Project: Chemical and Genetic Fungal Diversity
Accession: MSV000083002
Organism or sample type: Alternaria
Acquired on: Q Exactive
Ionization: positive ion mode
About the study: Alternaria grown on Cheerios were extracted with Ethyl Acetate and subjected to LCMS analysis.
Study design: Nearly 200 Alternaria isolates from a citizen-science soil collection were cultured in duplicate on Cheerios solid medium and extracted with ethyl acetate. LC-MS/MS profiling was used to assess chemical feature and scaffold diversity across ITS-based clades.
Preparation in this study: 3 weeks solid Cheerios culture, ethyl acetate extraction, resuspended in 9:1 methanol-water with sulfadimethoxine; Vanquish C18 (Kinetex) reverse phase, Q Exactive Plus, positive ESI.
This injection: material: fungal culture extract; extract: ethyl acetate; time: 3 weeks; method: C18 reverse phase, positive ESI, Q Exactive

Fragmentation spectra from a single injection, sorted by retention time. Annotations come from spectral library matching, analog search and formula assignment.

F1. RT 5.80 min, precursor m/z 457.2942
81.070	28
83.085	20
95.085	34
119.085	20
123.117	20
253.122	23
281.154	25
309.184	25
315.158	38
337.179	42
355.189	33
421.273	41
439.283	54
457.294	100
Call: The ion is C28H41O5+. Estimated probability 0.98.
Peak assignments: m/z 81.070 C6H9+ | m/z 83.085 C6H11+ | m/z 95.085 C7H11+ | m/z 119.085 C9H11+ | m/z 123.117 C9H15+ | m/z 253.122 C17H17O2+ | m/z 281.154 C19H21O2+ (loss of C9H20O3) | m/z 309.184 C21H25O2+ (loss of C7H16O3) | m/z 315.158 C19H23O4+ (loss of C9H18O) | m/z 355.189 C22H27O4+ (loss of C6H14O) | m/z 421.273 C28H37O3+ (loss of 2 H2O) | m/z 439.283 C28H39O4+ (loss of H2O) | m/z 457.294 C28H41O5+ precursor

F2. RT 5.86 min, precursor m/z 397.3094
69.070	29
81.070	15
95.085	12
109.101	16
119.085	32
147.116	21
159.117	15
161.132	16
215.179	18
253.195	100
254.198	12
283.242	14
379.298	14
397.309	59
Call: The ion is C27H41O2+. Estimated probability 1.00.
Peak assignments: m/z 69.070 C5H9+ | m/z 81.070 C6H9+ | m/z 95.085 C7H11+ | m/z 109.101 C8H13+ | m/z 119.085 C9H11+ | m/z 147.116 C11H15+ | m/z 159.117 C12H15+ | m/z 161.132 C12H17+ | m/z 215.179 C16H23+ (loss of C11H18O2) | m/z 253.195 C19H25+ (loss of C8H16O2) | m/z 283.242 C21H31+ (loss of C6H10O2) | m/z 379.298 C27H39O+ (loss of H2O) | m/z 397.309 C27H41O2+ precursor

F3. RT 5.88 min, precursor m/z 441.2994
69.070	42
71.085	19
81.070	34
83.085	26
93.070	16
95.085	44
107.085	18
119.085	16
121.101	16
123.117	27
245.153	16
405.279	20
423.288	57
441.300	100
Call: The ion is C28H41O4+. Estimated probability 0.99.
Peak assignments: m/z 69.070 C5H9+ | m/z 71.085 C5H11+ | m/z 81.070 C6H9+ | m/z 83.085 C6H11+ | m/z 93.070 C7H9+ | m/z 95.085 C7H11+ | m/z 107.085 C8H11+ | m/z 119.085 C9H11+ | m/z 121.101 C9H13+ | m/z 123.117 C9H15+ | m/z 245.153 C16H21O2+ (loss of C12H20O2) | m/z 405.279 C28H37O2+ (loss of 2 H2O) | m/z 423.288 C28H39O3+ (loss of H2O) | m/z 441.300 C28H41O4+ precursor

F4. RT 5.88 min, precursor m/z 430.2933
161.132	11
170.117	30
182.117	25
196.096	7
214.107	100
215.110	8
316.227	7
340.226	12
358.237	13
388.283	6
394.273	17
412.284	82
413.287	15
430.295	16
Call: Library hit: CCC(C)c1c(O)c(C(=O)C2C3C(C)CC(C)CC3C=CC2C2(C)OC2C)c(O)n1C; C26H39NO4; [M+H]+.
Peak assignments: m/z 161.132 C12H17+ | m/z 170.117 C9H16NO2+ from *c1c(O)c(C(C)CC)n(C)c1O | m/z 182.117 C10H16NO2+ | m/z 196.096 C10H14NO3+ from *C(=O)c1c(O)c(C(C)CC)n(C)c1O | m/z 214.107 C10H16NO4+ | m/z 316.227 C20H30NO2+ (loss of C6H10O2) | m/z 340.226 C22H30NO2+ (loss of C4H10O2) | m/z 358.237 C22H32NO3+ from *C1C=CC2CC(C)CC(C)C2C1C(=O)c1c(O)c(C(C)CC)n(C)c1O | m/z 388.283 C24H38NO3+ (loss of C2H2O) | m/z 394.273 C26H36NO2+ (loss of 2 H2O) | m/z 412.284 C26H38NO3+ (loss of H2O) | m/z 430.295 C26H40NO4+ precursor

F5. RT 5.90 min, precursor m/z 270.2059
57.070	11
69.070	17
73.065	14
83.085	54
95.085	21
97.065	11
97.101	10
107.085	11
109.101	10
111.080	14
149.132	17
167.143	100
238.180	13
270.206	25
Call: The ion is C15H28NO3+. Estimated probability 0.96.
Peak assignments: m/z 57.070 C4H9+ | m/z 69.070 C5H9+ | m/z 73.065 C4H9O+ (loss of C11H19NO2) | m/z 83.085 C6H11+ (loss of C9H17NO3) | m/z 95.085 C7H11+ (loss of C8H17NO3) | m/z 97.065 C6H9O+ (loss of C9H19NO2) | m/z 97.101 C7H13+ (loss of C8H15NO3) | m/z 107.085 C8H11+ (loss of C7H17NO3) | m/z 109.101 C8H13+ (loss of C7H15NO3) | m/z 111.080 C7H11O+ (loss of C8H17NO2) | m/z 149.132 C11H17+ (loss of C4H11NO3) | m/z 167.143 C11H19O+ (loss of C4H9NO2) | m/z 238.180 C14H24NO2+ (loss of CH4O) | m/z 270.206 C15H28NO3+ precursor

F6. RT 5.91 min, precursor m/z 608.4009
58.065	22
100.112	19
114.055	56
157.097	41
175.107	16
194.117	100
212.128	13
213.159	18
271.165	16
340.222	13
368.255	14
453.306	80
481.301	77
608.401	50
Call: Ion C31H54N5O7+, likely [M+H]+ of C31H53N5O7; structure open. Likely class: Peptidomimetics. Estimated probability 1.00.
Ranked candidates for C31H53N5O7 [M+H]+: CCC(C)C1NC(=O)C2CCCN2C(=O)C(C(C)CC)OC(=O)CCNC(=O)C(C)N(C)C(=O)C(C(C)CC)N(C)C1=O, p=0.07 | CCC(C)C1N=C(O)C2CCCN2C(=O)C(CC(C)C)OC(=O)CCN=C(O)C(C)N(C)C(=O)C(C(C)CC)N(C)C1=O, p=0.06 | not listed, p=0.87
Peak assignments: m/z 58.065 C3H8N+ | m/z 100.112 C6H14N+ | m/z 114.055 C5H8NO2+ | m/z 157.097 C7H13N2O2+ | m/z 175.107 C7H15N2O3+ | m/z 194.117 C11H16NO2+ | m/z 212.128 C11H18NO3+ | m/z 213.159 C11H21N2O2+ | m/z 271.165 C13H23N2O4+ | m/z 340.222 C17H30N3O4+ | m/z 368.255 C19H34N3O4+ | m/z 453.306 C23H41N4O5+ (loss of C8H13NO2) | m/z 481.301 C24H41N4O6+ (loss of C7H13NO) | m/z 608.401 C31H54N5O7+ precursor

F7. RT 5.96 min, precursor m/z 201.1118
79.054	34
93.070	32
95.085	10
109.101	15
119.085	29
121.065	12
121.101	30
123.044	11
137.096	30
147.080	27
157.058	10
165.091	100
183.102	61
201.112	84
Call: The ion is C10H17O4+. Estimated probability 1.00.
Peak assignments: m/z 79.054 C6H7+ (loss of C4H10O4) | m/z 93.070 C7H9+ (loss of C3H8O4) | m/z 95.085 C7H11+ (loss of C3H6O4) | m/z 109.101 C8H13+ (loss of C2H4O4) | m/z 119.085 C9H11+ (loss of CH6O4) | m/z 121.065 C8H9O+ (loss of C2H8O3) | m/z 121.101 C9H13+ (loss of CH4O4) | m/z 123.044 C7H7O2+ (loss of C3H10O2) | m/z 137.096 C9H13O+ (loss of CH2O2 + H2O) | m/z 147.080 C10H11O+ (loss of 3 H2O) | m/z 165.091 C10H13O2+ (loss of 2 H2O) | m/z 183.102 C10H15O3+ (loss of H2O) | m/z 201.112 C10H17O4+ precursor

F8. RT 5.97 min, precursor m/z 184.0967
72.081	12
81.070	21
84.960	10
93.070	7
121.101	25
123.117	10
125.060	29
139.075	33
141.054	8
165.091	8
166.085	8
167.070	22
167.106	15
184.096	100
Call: Ion C9H14NO3+, likely [M+H]+ of C9H13NO3; structure open. Estimated probability 0.91.
Ranked candidates for C9H13NO3 [M+H]+: 3-Aipta, CC(=O)C1=C(O)C(C(C)C)NC1=O, p=0.19 | not listed, p=0.81
Peak assignments: m/z 72.081 C4H10N+ (loss of C5H4O3) | m/z 81.070 C6H9+ (loss of C3H5NO3) | m/z 93.070 C7H9+ (loss of C2H5NO3) | m/z 125.060 C7H9O2+ (loss of C2H5NO) | m/z 139.075 C8H11O2+ (loss of CH3NO) | m/z 141.054 C7H9O3+ (loss of C2H5N) | m/z 166.085 C9H12NO2+ (loss of H2O) | m/z 167.070 C9H11O3+ (loss of NH3) | m/z 184.096 C9H14NO3+ precursor

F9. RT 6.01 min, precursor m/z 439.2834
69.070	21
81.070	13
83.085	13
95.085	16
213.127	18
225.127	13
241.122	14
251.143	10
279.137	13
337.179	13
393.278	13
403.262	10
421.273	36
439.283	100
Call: The ion is C28H39O4+. Estimated probability 0.99.
Peak assignments: m/z 69.070 C5H9+ | m/z 81.070 C6H9+ | m/z 83.085 C6H11+ | m/z 95.085 C7H11+ | m/z 213.127 C15H17O+ | m/z 225.127 C16H17O+ | m/z 241.122 C16H17O2+ (loss of C12H22O2) | m/z 251.143 C18H19O+ (loss of C10H20O3) | m/z 279.137 C19H19O2+ (loss of C9H20O2) | m/z 337.179 C22H25O3+ (loss of C6H14O) | m/z 393.278 C27H37O2+ (loss of CH2O2) | m/z 403.262 C28H35O2+ (loss of 2 H2O) | m/z 421.273 C28H37O3+ (loss of H2O) | m/z 439.283 C28H39O4+ precursor

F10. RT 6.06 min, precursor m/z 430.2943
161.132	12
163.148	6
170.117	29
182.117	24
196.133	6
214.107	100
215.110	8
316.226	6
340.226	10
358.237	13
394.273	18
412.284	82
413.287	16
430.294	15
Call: [M+H]+ of C26H39NO4; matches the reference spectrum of CCC(C)c1c(O)c(C(=O)C2C3C(C)CC(C)CC3C=CC2C2(C)OC2C)c(O)n1C. Stereochemistry is not determined.
Peak assignments: m/z 161.132 C12H17+ | m/z 163.148 C12H19+ | m/z 170.117 C9H16NO2+ from *c1c(O)c(C(C)CC)n(C)c1O | m/z 182.117 C10H16NO2+ | m/z 196.133 C11H18NO2+ | m/z 214.107 C10H16NO4+ | m/z 316.226 C20H30NO2+ (loss of C6H10O2) | m/z 340.226 C22H30NO2+ (loss of C4H10O2) | m/z 358.237 C22H32NO3+ from *C1C=CC2CC(C)CC(C)C2C1C(=O)c1c(O)c(C(C)CC)n(C)c1O | m/z 394.273 C26H36NO2+ (loss of 2 H2O) | m/z 412.284 C26H38NO3+ (loss of H2O) | m/z 430.294 C26H40NO4+ precursor

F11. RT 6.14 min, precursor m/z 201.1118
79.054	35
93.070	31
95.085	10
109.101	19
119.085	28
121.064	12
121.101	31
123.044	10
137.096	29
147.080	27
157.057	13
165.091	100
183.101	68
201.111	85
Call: The ion is C10H17O4+. Estimated probability 1.00.
Peak assignments: m/z 79.054 C6H7+ (loss of C4H10O4) | m/z 93.070 C7H9+ (loss of C3H8O4) | m/z 95.085 C7H11+ (loss of C3H6O4) | m/z 109.101 C8H13+ (loss of C2H4O4) | m/z 119.085 C9H11+ (loss of CH6O4) | m/z 121.064 C8H9O+ (loss of C2H8O3) | m/z 121.101 C9H13+ (loss of CH4O4) | m/z 123.044 C7H7O2+ (loss of C3H10O2) | m/z 137.096 C9H13O+ (loss of CH2O2 + H2O) | m/z 147.080 C10H11O+ (loss of 3 H2O) | m/z 165.091 C10H13O2+ (loss of 2 H2O) | m/z 183.101 C10H15O3+ (loss of H2O) | m/z 201.111 C10H17O4+ precursor

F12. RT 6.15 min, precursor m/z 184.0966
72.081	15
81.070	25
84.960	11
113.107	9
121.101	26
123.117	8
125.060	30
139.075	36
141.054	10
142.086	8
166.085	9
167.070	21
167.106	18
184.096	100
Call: Ion C9H14NO3+, likely [M+H]+ of C9H13NO3; structure open. Estimated probability 0.90.
Ranked candidates for C9H13NO3 [M+H]+: 3-Aipta, CC(=O)C1=C(O)C(C(C)C)NC1=O, p=0.19 | not listed, p=0.81
Peak assignments: m/z 72.081 C4H10N+ (loss of C5H4O3) | m/z 81.070 C6H9+ (loss of C3H5NO3) | m/z 125.060 C7H9O2+ (loss of C2H5NO) | m/z 139.075 C8H11O2+ (loss of CH3NO) | m/z 141.054 C7H9O3+ (loss of C2H5N) | m/z 142.086 C7H12NO2+ (loss of C2H2O) | m/z 166.085 C9H12NO2+ (loss of H2O) | m/z 167.070 C9H11O3+ (loss of NH3) | m/z 184.096 C9H14NO3+ precursor

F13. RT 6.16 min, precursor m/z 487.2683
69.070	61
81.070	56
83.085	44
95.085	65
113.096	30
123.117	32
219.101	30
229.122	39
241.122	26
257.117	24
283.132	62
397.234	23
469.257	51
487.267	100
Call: The ion is C28H39O7+. Estimated probability 0.99.
Peak assignments: m/z 69.070 C5H9+ | m/z 81.070 C6H9+ | m/z 83.085 C6H11+ | m/z 95.085 C7H11+ | m/z 113.096 C7H13O+ | m/z 123.117 C9H15+ | m/z 219.101 C13H15O3+ | m/z 229.122 C15H17O2+ | m/z 241.122 C16H17O2+ | m/z 257.117 C16H17O3+ | m/z 283.132 C18H19O3+ | m/z 469.257 C28H37O6+ (loss of H2O) | m/z 487.267 C28H39O7+ precursor

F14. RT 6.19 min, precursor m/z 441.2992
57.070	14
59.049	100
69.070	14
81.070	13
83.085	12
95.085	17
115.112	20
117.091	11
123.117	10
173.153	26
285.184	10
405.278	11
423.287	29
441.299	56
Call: The ion is C28H41O4+. Estimated probability 0.93.
Peak assignments: m/z 57.070 C4H9+ | m/z 59.049 C3H7O+ | m/z 69.070 C5H9+ | m/z 81.070 C6H9+ | m/z 83.085 C6H11+ | m/z 95.085 C7H11+ | m/z 115.112 C7H15O+ | m/z 117.091 C6H13O2+ | m/z 123.117 C9H15+ | m/z 173.153 C10H21O2+ | m/z 285.184 C19H25O2+ (loss of C9H16O2) | m/z 405.278 C28H37O2+ (loss of 2 H2O) | m/z 441.299 C28H41O4+ precursor

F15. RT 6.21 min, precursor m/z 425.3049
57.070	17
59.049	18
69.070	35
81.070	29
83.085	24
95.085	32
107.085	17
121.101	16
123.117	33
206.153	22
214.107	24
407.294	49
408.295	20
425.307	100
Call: Ion formula probably C28H41O3+. Estimated probability 0.62.
Peak assignments: m/z 57.070 C4H9+ | m/z 59.049 C3H7O+ | m/z 69.070 C5H9+ | m/z 81.070 C6H9+ | m/z 83.085 C6H11+ | m/z 95.085 C7H11+ | m/z 107.085 C8H11+ | m/z 121.101 C9H13+ | m/z 123.117 C9H15+ | m/z 407.294 C28H39O2+ (loss of H2O) | m/z 425.307 C28H41O3+ precursor

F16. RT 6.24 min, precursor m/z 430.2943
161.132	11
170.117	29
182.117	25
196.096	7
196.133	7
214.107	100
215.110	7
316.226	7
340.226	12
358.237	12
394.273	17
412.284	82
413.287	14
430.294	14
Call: [M+H]+ of C26H39NO4; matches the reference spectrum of CCC(C)c1c(O)c(C(=O)C2C3C(C)CC(C)CC3C=CC2C2(C)OC2C)c(O)n1C.
Peak assignments: m/z 161.132 C12H17+ | m/z 170.117 C9H16NO2+ from *c1c(O)c(C(C)CC)n(C)c1O | m/z 182.117 C10H16NO2+ | m/z 196.096 C10H14NO3+ from *C(=O)c1c(O)c(C(C)CC)n(C)c1O | m/z 196.133 C11H18NO2+ | m/z 214.107 C10H16NO4+ | m/z 316.226 C20H30NO2+ (loss of C6H10O2) | m/z 340.226 C22H30NO2+ (loss of C4H10O2) | m/z 358.237 C22H32NO3+ from *C1C=CC2CC(C)CC(C)C2C1C(=O)c1c(O)c(C(C)CC)n(C)c1O | m/z 394.273 C26H36NO2+ (loss of 2 H2O) | m/z 412.284 C26H38NO3+ (loss of H2O) | m/z 430.294 C26H40NO4+ precursor

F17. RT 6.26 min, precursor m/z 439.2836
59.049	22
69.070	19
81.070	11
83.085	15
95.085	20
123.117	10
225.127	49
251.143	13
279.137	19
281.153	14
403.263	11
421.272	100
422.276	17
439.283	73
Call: The ion is C28H39O4+. Estimated probability 1.00.
Peak assignments: m/z 59.049 C3H7O+ | m/z 69.070 C5H9+ | m/z 81.070 C6H9+ | m/z 83.085 C6H11+ | m/z 95.085 C7H11+ | m/z 123.117 C9H15+ | m/z 225.127 C16H17O+ | m/z 251.143 C18H19O+ (loss of C10H20O3) | m/z 279.137 C19H19O2+ (loss of C9H20O2) | m/z 281.153 C19H21O2+ (loss of C9H18O2) | m/z 403.263 C28H35O2+ (loss of 2 H2O) | m/z 421.272 C28H37O3+ (loss of H2O) | m/z 439.283 C28H39O4+ precursor

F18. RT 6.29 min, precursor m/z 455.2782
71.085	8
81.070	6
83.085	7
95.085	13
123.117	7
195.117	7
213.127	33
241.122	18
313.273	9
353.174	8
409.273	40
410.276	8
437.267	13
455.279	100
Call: The ion is C28H39O5+. Estimated probability 0.99.
Peak assignments: m/z 71.085 C5H11+ | m/z 81.070 C6H9+ | m/z 83.085 C6H11+ | m/z 95.085 C7H11+ | m/z 123.117 C9H15+ | m/z 195.117 C15H15+ | m/z 213.127 C15H17O+ | m/z 241.122 C16H17O2+ | m/z 353.174 C22H25O4+ (loss of C6H14O) | m/z 409.273 C27H37O3+ (loss of CH2O2) | m/z 437.267 C28H37O4+ (loss of H2O) | m/z 455.279 C28H39O5+ precursor

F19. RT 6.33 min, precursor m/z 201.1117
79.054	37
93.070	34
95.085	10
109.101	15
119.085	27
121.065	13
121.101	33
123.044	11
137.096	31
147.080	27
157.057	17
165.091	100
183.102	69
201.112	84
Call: The ion is C10H17O4+. Estimated probability 1.00.
Peak assignments: m/z 79.054 C6H7+ (loss of C4H10O4) | m/z 93.070 C7H9+ (loss of C3H8O4) | m/z 95.085 C7H11+ (loss of C3H6O4) | m/z 109.101 C8H13+ (loss of C2H4O4) | m/z 119.085 C9H11+ (loss of CH6O4) | m/z 121.065 C8H9O+ (loss of C2H8O3) | m/z 121.101 C9H13+ (loss of CH4O4) | m/z 123.044 C7H7O2+ (loss of C3H10O2) | m/z 137.096 C9H13O+ (loss of CH2O2 + H2O) | m/z 147.080 C10H11O+ (loss of 3 H2O) | m/z 165.091 C10H13O2+ (loss of 2 H2O) | m/z 183.102 C10H15O3+ (loss of H2O) | m/z 201.112 C10H17O4+ precursor

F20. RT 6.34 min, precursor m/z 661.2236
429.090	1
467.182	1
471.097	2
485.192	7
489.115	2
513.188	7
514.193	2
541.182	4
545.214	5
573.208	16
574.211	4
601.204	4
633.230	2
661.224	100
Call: Level 3: C34H38O12 | [M+Na]+ | CC(=O)OC1(C)C(=O)C2=COC3(C=C2C(=C2C(=O)C(C)(OC(C)=O)C(=O)C4=COC5(CCCC(C)O5)CC42)C1=O)CCCC(C)O3 or isomer.
Peak assignments: m/z 467.182 C28H28NaO5+ (loss of C6H10O7) | m/z 485.192 C28H30NaO6+ (loss of C6H8O6) | m/z 489.115 C25H22NaO9+ (loss of C9H16O3) | m/z 541.182 C30H30NaO8+ (loss of C4H8O4) | m/z 573.208 C31H34NaO9+ (loss of C3H4O3) | m/z 601.204 C32H34NaO10+ (loss of C2H4O2) | m/z 633.230 C33H38NaO11+ (loss of CO) | m/z 661.224 C34H38NaO12+ precursor

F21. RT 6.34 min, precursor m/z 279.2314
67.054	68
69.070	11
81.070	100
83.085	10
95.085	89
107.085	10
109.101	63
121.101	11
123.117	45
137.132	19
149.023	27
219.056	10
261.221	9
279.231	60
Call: The ion is C18H31O2+. Likely class: Fatty Acyls. May be an in-source fragment. Estimated probability 1.00.
Peak assignments: m/z 67.054 C5H7+ | m/z 69.070 C5H9+ | m/z 81.070 C6H9+ (loss of C12H22O2) | m/z 83.085 C6H11+ (loss of C12H20O2) | m/z 95.085 C7H11+ (loss of C11H20O2) | m/z 107.085 C8H11+ (loss of C10H20O2) | m/z 109.101 C8H13+ (loss of C10H18O2) | m/z 121.101 C9H13+ (loss of C9H18O2) | m/z 123.117 C9H15+ (loss of C9H16O2) | m/z 137.132 C10H17+ (loss of C8H14O2) | m/z 261.221 C18H29O+ (loss of H2O) | m/z 279.231 C18H31O2+ precursor

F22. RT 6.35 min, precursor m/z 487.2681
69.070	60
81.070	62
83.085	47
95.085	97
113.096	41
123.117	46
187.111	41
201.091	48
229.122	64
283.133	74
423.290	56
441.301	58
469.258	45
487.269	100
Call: The ion is C28H39O7+. Estimated probability 0.99.
Peak assignments: m/z 69.070 C5H9+ | m/z 81.070 C6H9+ | m/z 83.085 C6H11+ | m/z 95.085 C7H11+ | m/z 113.096 C7H13O+ | m/z 123.117 C9H15+ | m/z 187.111 C13H15O+ | m/z 201.091 C13H13O2+ | m/z 229.122 C15H17O2+ | m/z 283.133 C18H19O3+ | m/z 469.258 C28H37O6+ (loss of H2O) | m/z 487.269 C28H39O7+ precursor

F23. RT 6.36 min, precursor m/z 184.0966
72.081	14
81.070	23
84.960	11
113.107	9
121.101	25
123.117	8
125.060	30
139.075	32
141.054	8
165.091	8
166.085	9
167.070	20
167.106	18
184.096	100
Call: Ion C9H14NO3+, likely [M+H]+ of C9H13NO3; structure open. Estimated probability 0.91.
Ranked candidates for C9H13NO3 [M+H]+: 3-Aipta, CC(=O)C1=C(O)C(C(C)C)NC1=O, p=0.19 | not listed, p=0.81
Peak assignments: m/z 72.081 C4H10N+ (loss of C5H4O3) | m/z 81.070 C6H9+ (loss of C3H5NO3) | m/z 125.060 C7H9O2+ (loss of C2H5NO) | m/z 139.075 C8H11O2+ (loss of CH3NO) | m/z 141.054 C7H9O3+ (loss of C2H5N) | m/z 166.085 C9H12NO2+ (loss of H2O) | m/z 167.070 C9H11O3+ (loss of NH3) | m/z 184.096 C9H14NO3+ precursor

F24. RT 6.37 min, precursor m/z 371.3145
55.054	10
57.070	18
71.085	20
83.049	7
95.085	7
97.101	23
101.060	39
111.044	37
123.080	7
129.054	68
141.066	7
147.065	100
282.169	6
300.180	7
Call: Tentative: Di(2-ethylhexyl) adipate (C22H42O4, [M+H]+), CCCCC(CC)COC(=O)CCCCC(=O)OCC(CC)CCCC, or a close isomer.
Peak assignments: m/z 55.054 C4H7+ | m/z 57.070 C4H9+ | m/z 71.085 C5H11+ | m/z 101.060 C5H9O2+ | m/z 111.044 C6H7O2+ | m/z 129.054 C6H9O3+ | m/z 147.065 C6H11O4+

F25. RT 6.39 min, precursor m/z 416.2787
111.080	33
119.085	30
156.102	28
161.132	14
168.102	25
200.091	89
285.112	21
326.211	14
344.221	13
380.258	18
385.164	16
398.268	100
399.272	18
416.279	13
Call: Ion C25H38NO4+, likely [M+H]+ of C25H37NO4; structure open. Estimated probability 0.94.
Ranked candidates for C25H37NO4 [M+H]+: CC1CC(C)C2C(C=CC(C3(C)OC3C)C2C(=O)C2=C(O)C(C(C)C)N(C)C2=O)C1, p=0.30 | not listed, p=0.70
Peak assignments: m/z 111.080 C7H11O+ | m/z 119.085 C9H11+ | m/z 156.102 C8H14NO2+ | m/z 161.132 C12H17+ | m/z 168.102 C9H14NO2+ | m/z 200.091 C9H14NO4+ | m/z 326.211 C21H28NO2+ (loss of C4H10O2) | m/z 344.221 C21H30NO3+ (loss of C4H8O) | m/z 380.258 C25H34NO2+ (loss of 2 H2O) | m/z 398.268 C25H36NO3+ (loss of H2O) | m/z 416.279 C25H38NO4+ precursor

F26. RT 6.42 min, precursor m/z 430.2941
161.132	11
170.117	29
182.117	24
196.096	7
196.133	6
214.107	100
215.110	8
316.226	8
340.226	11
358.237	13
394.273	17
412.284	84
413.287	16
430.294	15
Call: C26H39NO4, [M+H]+, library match (level 2). SMILES CCC(C)c1c(O)c(C(=O)C2C3C(C)CC(C)CC3C=CC2C2(C)OC2C)c(O)n1C.
Peak assignments: m/z 161.132 C12H17+ | m/z 170.117 C9H16NO2+ from *c1c(O)c(C(C)CC)n(C)c1O | m/z 182.117 C10H16NO2+ | m/z 196.096 C10H14NO3+ from *C(=O)c1c(O)c(C(C)CC)n(C)c1O | m/z 196.133 C11H18NO2+ | m/z 214.107 C10H16NO4+ | m/z 316.226 C20H30NO2+ (loss of C6H10O2) | m/z 340.226 C22H30NO2+ (loss of C4H10O2) | m/z 358.237 C22H32NO3+ from *C1C=CC2CC(C)CC(C)C2C1C(=O)c1c(O)c(C(C)CC)n(C)c1O | m/z 394.273 C26H36NO2+ (loss of 2 H2O) | m/z 412.284 C26H38NO3+ (loss of H2O) | m/z 430.294 C26H40NO4+ precursor

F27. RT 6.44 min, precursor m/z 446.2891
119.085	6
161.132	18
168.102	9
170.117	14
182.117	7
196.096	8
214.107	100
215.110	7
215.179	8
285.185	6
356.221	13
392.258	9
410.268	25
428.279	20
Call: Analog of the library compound (CCC(C)c1c(O)c(C(=O)C2C3C(C)CC(C)CC3C=CC2C2(C)OC2C)c(O)n1C); mass difference +15.9949, +O. Ion C26H40NO5+, neutral C26H39NO5. The link is tentative.
Peak assignments: m/z 119.085 C9H11+ | m/z 161.132 C12H17+ | m/z 168.102 C9H14NO2+ | m/z 170.117 C9H16NO2+ | m/z 182.117 C10H16NO2+ | m/z 196.096 C10H14NO3+ | m/z 214.107 C10H16NO4+ | m/z 215.179 C16H23+ | m/z 285.185 C19H25O2+ (loss of C7H15NO3) | m/z 356.221 C22H30NO3+ (loss of C4H10O2) | m/z 410.268 C26H36NO3+ (loss of 2 H2O) | m/z 428.279 C26H38NO4+ (loss of H2O)

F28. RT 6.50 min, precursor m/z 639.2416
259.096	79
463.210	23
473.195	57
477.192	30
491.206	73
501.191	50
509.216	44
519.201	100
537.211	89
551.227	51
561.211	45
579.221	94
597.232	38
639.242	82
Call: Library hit: CC(=O)OC1(C)C(=O)C2=COC3(C=C2C(=C2C(=O)C(C)(OC(C)=O)C(=O)C4=COC5(CCCC(C)O5)CC42)C1=O)CCCC(C)O3; C34H38O12; [M+H]+. Stereochemistry is not determined.
Peak assignments: m/z 259.096 C15H15O4+ | m/z 463.210 C28H31O6+ (loss of C6H8O6) | m/z 473.195 C29H29O6+ (loss of C5H10O6) | m/z 491.206 C29H31O7+ (loss of C5H8O5) | m/z 501.191 C30H29O7+ (loss of C4H10O5) | m/z 509.216 C29H33O8+ (loss of C5H6O4) | m/z 519.201 C30H31O8+ (loss of C4H8O4) | m/z 537.211 C30H33O9+ (loss of C4H6O3) | m/z 551.227 C31H35O9+ (loss of C3H4O3) | m/z 561.211 C32H33O9+ (loss of C2H6O3) | m/z 579.221 C32H35O10+ (loss of C2H4O2) | m/z 597.232 C32H37O11+ (loss of C2H2O) | m/z 639.242 C34H39O12+ precursor

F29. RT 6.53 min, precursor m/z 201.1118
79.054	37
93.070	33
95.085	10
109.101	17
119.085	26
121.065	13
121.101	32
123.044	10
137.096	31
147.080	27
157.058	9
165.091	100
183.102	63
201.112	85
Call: The ion is C10H17O4+. Estimated probability 1.00.
Peak assignments: m/z 79.054 C6H7+ (loss of C4H10O4) | m/z 93.070 C7H9+ (loss of C3H8O4) | m/z 95.085 C7H11+ (loss of C3H6O4) | m/z 109.101 C8H13+ (loss of C2H4O4) | m/z 119.085 C9H11+ (loss of CH6O4) | m/z 121.065 C8H9O+ (loss of C2H8O3) | m/z 121.101 C9H13+ (loss of CH4O4) | m/z 123.044 C7H7O2+ (loss of C3H10O2) | m/z 137.096 C9H13O+ (loss of CH2O2 + H2O) | m/z 147.080 C10H11O+ (loss of 3 H2O) | m/z 165.091 C10H13O2+ (loss of 2 H2O) | m/z 183.102 C10H15O3+ (loss of H2O) | m/z 201.112 C10H17O4+ precursor

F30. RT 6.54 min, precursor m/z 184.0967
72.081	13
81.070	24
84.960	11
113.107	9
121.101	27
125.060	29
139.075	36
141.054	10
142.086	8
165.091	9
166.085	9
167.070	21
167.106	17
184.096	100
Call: Ion C9H14NO3+, likely [M+H]+ of C9H13NO3; structure open. Estimated probability 0.91.
Ranked candidates for C9H13NO3 [M+H]+: 3-Aipta, CC(=O)C1=C(O)C(C(C)C)NC1=O, p=0.19 | not listed, p=0.81
Peak assignments: m/z 72.081 C4H10N+ (loss of C5H4O3) | m/z 81.070 C6H9+ (loss of C3H5NO3) | m/z 125.060 C7H9O2+ (loss of C2H5NO) | m/z 139.075 C8H11O2+ (loss of CH3NO) | m/z 141.054 C7H9O3+ (loss of C2H5N) | m/z 142.086 C7H12NO2+ (loss of C2H2O) | m/z 167.070 C9H11O3+ (loss of NH3) | m/z 184.096 C9H14NO3+ precursor
